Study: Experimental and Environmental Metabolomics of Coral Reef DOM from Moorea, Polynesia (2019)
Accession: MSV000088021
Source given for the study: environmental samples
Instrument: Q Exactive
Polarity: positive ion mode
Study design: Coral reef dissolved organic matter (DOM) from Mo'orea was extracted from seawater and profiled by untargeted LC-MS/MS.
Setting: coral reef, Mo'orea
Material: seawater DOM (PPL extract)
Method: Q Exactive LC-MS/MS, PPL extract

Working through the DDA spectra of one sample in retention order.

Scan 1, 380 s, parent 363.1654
81.070;9% C6H9+
87.044;100% C4H7O2+
105.055;21% C4H9O3+
107.086;9% C8H11+
109.065;9% C7H9O+
119.086;9% C9H11+
155.070;45% C8H11O3+
156.103;10%
157.101;11% C12H13+
173.081;28% C8H13O4+
191.091;16% C8H15O5+
257.153;9%
271.169;10%
285.148;9%
299.164;17%
317.175;11%
327.159;15%
345.170;21%
ID: C16H27O9+; most likely C16H26O9 as [M+H]+. No structure assigned. Class: Carboxylic acids and derivatives.
Possible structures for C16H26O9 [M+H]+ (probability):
  CC(O)CC(=O)OC(C)CC(=O)OC(C)CC(=O)OC(C)CC(=O)O, p=0.50
  not listed, p=0.50

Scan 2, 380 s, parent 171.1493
83.086;12% C6H11+
89.071;73% C3H9N2O+
93.070;2%
95.086;3% C7H11+
97.065;2%
100.112;8% C6H14N+
107.086;2%
109.101;4% C8H13+
111.081;2%
135.117;3%
142.147;3%
143.049;2%
153.128;3%
171.149;100% C9H19N2O+ (precursor)
ID: C9H19N2O+; most likely C9H18N2O as [M+H]+. No structure assigned.
Possible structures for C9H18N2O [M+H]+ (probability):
  2-amino-N-cyclohexylpropanamide, CC(N)C(=O)NC1CCCCC1, p=0.09
  3-amino-N-cyclohexylpropanamide, NCCC(=O)NC1CCCCC1, p=0.05
  3-(cyclohexylamino)propanamide, NC(=O)CCNC1CCCCC1, p=0.04
  not listed, p=0.82

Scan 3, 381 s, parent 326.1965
99.044;19% C5H7O2+
105.070;28% C8H9+
131.086;27% C10H11+
145.101;43% C11H13+
157.101;17% C12H13+
163.112;33% C11H15O+
169.101;19% C13H13+
173.096;18% C12H13O+
185.133;26% C14H17+
199.148;21% C15H19+
209.133;25% C16H17+
227.143;62% C16H19O+
245.154;67% C16H21O2+
255.138;68% C17H19O2+
273.149;100% C17H21O3+
291.159;68% C17H23O4+
309.134;20%
309.170;66% C17H25O5+
ID: C17H28NO5+; most likely C17H24O5 as [M+NH4]+. No structure assigned.

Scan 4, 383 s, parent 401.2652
97.065;6% C6H9O+
100.112;27% C6H14N+
111.044;12% C6H7O2+
114.092;10% C6H12NO+
115.076;5% C6H11O2+
128.071;9% C6H10NO2+
129.055;4% C6H9O3+
140.071;4% C7H10NO2+
182.154;24% C11H20NO+
210.149;100% C12H20NO2+
227.176;7% C12H23N2O2+
228.160;12% C12H22NO3+
242.176;35% C13H24NO3+
259.202;12% C13H27N2O3+
337.213;20% C18H29N2O4+
366.165;6%
369.239;30% C19H33N2O5+
401.265;18% C20H37N2O6+ (precursor)
ID: C20H37N2O6+; most likely C20H36N2O6 as [M+H]+. No structure assigned. Class: Fatty Acyls.
Possible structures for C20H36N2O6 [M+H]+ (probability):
  COC(=O)CCCCC(=O)NCCCCCCNC(=O)CCCCC(=O)OC, p=0.24
  O=C(O)CCCCCC(=O)NCCCCCCNC(=O)CCCCCC(=O)O, p=0.03
  not listed, p=0.73

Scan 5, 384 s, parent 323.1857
97.028;7% C5H5O2+
109.065;6% C7H9O+
151.076;21% C9H11O2+
171.117;5% C13H15+
175.112;7% C12H15O+
179.071;6% C10H11O3+
189.128;9% C13H17O+
207.138;9% C13H19O2+
213.128;6% C15H17O+
217.123;9% C14H17O2+
224.115;6%
235.133;100% C14H19O3+
259.133;6% C16H19O3+
287.164;8% C18H23O3+
305.139;6%
305.175;14% C18H25O4+
306.142;10%
323.185;62% C18H27O5+ (precursor)
ID: Ion formula C18H27O5+; adduct and structure open.

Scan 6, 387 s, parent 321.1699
107.086;21% C8H11+
129.018;100% C5H5O4+
133.101;21% C10H13+
145.101;22% C11H13+
157.013;40% C6H5O5+
157.101;21% C12H13+
175.112;22% C12H15O+
185.081;21% C9H13O4+
240.110;32%
243.138;27% C16H19O2+
257.154;26% C17H21O2+
261.149;29% C16H21O3+
275.165;26% C17H23O3+
285.149;29% C18H21O3+
286.116;31%
303.159;49% C18H23O4+
304.126;50%
321.170;73% C18H25O5+ (precursor)
ID: Ion formula C18H25O5+; adduct and structure open.

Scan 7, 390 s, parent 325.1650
119.086;37% C9H11+
145.101;40% C11H13+
159.117;40% C12H15+
161.096;35% C11H13O+
183.117;38% C14H15+
189.091;52% C12H13O2+
197.133;41%
201.128;42% C14H17O+
215.143;48%
225.128;40%
229.123;53% C15H17O2+
243.138;89% C16H19O2+
247.133;100% C15H19O3+
261.149;63% C16H21O3+
271.133;61% C17H19O3+
289.144;87% C17H21O4+
307.154;93% C17H23O5+
308.157;36%
ID: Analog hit: Verrucarol | CC1=CC2OC3CC(O)C(C)(C2(CO)CC1)C31CO1 | [M+H]+ | delta +58.0055 | +C2H2O2. Ion C17H25O6+, neutral C17H24O6. Treat the relationship as a lead only.

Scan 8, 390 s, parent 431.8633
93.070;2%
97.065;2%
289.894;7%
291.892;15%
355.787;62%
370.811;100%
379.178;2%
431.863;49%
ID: Not annotated.

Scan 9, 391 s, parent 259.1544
79.055;11% C6H7+
81.070;9% C6H9+
83.086;17% C6H11+
93.070;9% C7H9+
97.101;78% C7H13+
107.086;32% C8H11+
109.101;6% C8H13+
124.076;6%
125.096;100% C8H13O+
135.081;20% C9H11O+
153.091;17% C9H13O2+
157.102;7% C12H13+
157.122;6% C9H17O2+
171.102;18% C9H15O3+
189.112;38% C9H17O4+
203.128;41% C10H19O4+
241.096;7%
259.154;43% C13H23O5+ (precursor)
ID: Ion formula C13H23O5+; adduct and structure open.

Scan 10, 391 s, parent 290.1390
133.028;9% C8H5O2+
135.044;8% C8H7O2+
141.070;3%
181.101;3%
183.081;3%
183.117;13% C14H15+
193.101;4%
194.073;3%
209.096;100% C15H13O+
211.112;29% C15H15O+
227.107;34% C15H15O2+
237.091;4%
255.102;52% C16H15O3+
273.112;79% C16H17O4+
290.140;7% C16H20NO4+ (precursor)
ID: C16H20NO4+; most likely C16H16O4 as [M+NH4]+. No structure assigned.

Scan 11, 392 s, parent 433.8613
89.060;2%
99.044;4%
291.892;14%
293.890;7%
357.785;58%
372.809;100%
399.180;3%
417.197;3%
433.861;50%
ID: Unassigned.

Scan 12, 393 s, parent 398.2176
103.076;15% C5H11O2+
115.075;9% C6H11O2+
131.070;100% C6H11O3+
141.091;13% C8H13O2+
243.139;10%
271.134;14% C17H19O3+
289.144;10% C17H21O4+
299.165;12% C19H23O3+
303.160;9% C18H23O4+
317.139;12% C18H21O5+
317.176;18% C19H25O4+
327.160;10% C20H23O4+
335.149;13% C18H23O6+
345.171;24% C20H25O5+
363.143;20%
363.181;30% C20H27O6+
381.154;15%
381.193;12% C20H29O7+
ID: C20H32NO7+; most likely C20H28O7 as [M+NH4]+. No structure assigned.
